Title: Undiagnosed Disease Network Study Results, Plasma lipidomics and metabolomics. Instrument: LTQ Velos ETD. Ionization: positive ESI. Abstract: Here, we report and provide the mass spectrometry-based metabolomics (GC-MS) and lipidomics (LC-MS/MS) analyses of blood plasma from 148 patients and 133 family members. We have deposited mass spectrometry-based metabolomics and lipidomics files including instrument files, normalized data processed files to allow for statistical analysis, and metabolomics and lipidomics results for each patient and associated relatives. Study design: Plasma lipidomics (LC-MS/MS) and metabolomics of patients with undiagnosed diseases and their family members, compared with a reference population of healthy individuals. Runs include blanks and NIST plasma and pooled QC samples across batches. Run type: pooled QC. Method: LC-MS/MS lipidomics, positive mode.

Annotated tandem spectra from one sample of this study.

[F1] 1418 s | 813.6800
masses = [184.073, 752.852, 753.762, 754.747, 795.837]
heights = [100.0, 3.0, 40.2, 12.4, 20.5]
annotation = ["C5H15NO4P+", "", "", "", ""]
Identity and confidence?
SM 42:2;O2, C47H93N2O6P, [M+H]+; sphingomyelin by its class-specific fragments.

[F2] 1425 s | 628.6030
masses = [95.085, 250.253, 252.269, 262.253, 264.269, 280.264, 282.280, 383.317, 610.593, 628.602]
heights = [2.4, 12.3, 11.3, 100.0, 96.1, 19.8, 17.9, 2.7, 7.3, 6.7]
annotation = ["", "C17H32N+", "C17H34N+", "C18H32N+", "C18H34N+", "C18H34NO+", "C18H36NO+", "", "C42H76NO+ loss of H2O", "C42H78NO2+ (precursor)"]
Annotation?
Fragments are those of a ceramide. Mass fits Cer 42:3;O2, C42H79NO3, as [M+H-H2O]+.

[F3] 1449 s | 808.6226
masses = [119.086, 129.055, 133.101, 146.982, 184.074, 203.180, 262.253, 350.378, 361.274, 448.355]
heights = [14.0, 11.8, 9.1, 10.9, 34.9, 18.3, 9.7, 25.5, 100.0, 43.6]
annotation = ["C9H11+", "C6H9O3+", "C10H13+", "", "C5H15NO4P+", "C15H23+", "C18H32N+", "C24H48N+", "C23H37O3+", "C24H51NO4P+"]
Annotation?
Ion formula C47H87NO7P+; adduct and structure open. Class: Glycerophospholipids.

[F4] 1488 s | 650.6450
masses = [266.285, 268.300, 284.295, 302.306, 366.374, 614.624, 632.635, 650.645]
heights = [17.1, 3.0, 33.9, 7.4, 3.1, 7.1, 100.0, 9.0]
annotation = ["C18H36N+", "", "C18H38NO+", "C18H40NO2+", "", "C42H80NO+ loss of 2 H2O", "C42H82NO2+ loss of H2O", "C42H84NO3+ (precursor)"]
Best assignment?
Ion formula C42H84NO3+; adduct and structure open. Class: Sphingolipids.

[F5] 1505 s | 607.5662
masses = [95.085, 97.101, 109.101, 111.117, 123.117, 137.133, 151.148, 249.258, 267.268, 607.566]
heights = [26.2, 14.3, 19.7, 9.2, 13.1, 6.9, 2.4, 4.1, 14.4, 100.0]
annotation = ["C7H11+", "C7H13+", "C8H13+", "C8H15+", "C9H15+", "C10H17+", "C11H19+", "C18H33+", "C18H35O+", "C39H75O4+ (precursor)"]
Which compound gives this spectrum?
Ion formula C39H75O4+; adduct and structure open. Class: Glycerolipids.

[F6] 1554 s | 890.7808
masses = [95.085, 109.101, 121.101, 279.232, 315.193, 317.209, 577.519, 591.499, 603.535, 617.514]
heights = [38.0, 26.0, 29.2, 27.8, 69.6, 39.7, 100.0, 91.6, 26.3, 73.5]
annotation = ["C7H11+", "C8H13+", "C9H13+", "C18H31O2+", "", "", "C37H69O4+", "C37H67O5+", "C39H71O4+", "C39H69O5+"]
Which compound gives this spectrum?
Best ion formula, uncertain: C55H104NO7+.

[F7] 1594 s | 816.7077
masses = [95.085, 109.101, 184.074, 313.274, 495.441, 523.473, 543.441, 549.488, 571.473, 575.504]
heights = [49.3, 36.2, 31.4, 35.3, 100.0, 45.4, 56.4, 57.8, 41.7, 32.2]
annotation = ["C7H11+", "C8H13+", "", "C19H37O3+", "C31H59O4+", "C33H63O4+", "C35H59O4+", "C35H65O4+", "C37H63O4+", "C37H67O4+"]
What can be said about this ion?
Lipid: TG 48:4 (C51H90O6, [M+NH4]+).

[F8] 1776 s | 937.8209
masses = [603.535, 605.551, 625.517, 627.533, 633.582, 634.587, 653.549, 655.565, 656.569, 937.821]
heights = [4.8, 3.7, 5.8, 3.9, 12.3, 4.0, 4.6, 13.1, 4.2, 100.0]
annotation = ["C39H71O4+", "C39H73O4+", "C39H70NaO4+", "", "C41H77O4+", "", "C41H74NaO4+", "", "", "C59H110NaO6+ (precursor)"]
Which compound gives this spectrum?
C59H110NaO6+; most likely C59H110O6 as [M+Na]+. No structure assigned. Class: Glycerolipids.
